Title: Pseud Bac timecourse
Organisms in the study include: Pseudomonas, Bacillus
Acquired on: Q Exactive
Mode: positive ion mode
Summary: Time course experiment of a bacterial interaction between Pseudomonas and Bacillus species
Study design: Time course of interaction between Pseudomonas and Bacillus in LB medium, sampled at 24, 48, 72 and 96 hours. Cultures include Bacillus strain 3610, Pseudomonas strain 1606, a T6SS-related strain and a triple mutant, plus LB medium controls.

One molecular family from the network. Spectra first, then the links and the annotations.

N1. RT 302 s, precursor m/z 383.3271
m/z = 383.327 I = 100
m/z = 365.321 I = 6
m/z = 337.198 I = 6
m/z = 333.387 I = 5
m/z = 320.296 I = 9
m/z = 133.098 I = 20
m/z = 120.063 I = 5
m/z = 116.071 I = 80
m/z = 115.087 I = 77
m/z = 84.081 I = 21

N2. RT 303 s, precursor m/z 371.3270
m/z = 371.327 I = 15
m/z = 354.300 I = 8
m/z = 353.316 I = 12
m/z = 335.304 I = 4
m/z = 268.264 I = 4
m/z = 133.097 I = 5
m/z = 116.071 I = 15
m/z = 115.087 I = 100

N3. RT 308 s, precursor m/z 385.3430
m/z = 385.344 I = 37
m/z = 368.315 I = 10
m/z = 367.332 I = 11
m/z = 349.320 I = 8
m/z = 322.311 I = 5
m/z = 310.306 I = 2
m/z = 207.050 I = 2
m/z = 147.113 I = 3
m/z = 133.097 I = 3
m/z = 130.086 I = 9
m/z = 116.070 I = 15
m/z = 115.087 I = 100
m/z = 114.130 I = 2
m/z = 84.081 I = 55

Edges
N3 vs N1: delta m/z 2.016, +H2
N3 vs N2: delta m/z 14.016, +CH2

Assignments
N3: [M+H]+ of C22H44N2O3: Ornithine-C17:0, CCCCCCCCCCCCCCCCC(=O)NC(CCCN)C(=O)O, or an isomer much like it. Likely class: Carboxylic acids and derivatives. Estimated probability 0.91.
N1: C22H43N2O3+; most likely C22H42N2O3 as [M+H]+. No structure assigned. Estimated probability 0.96.
N2: Ion formula C21H43N2O3+; adduct and structure open.
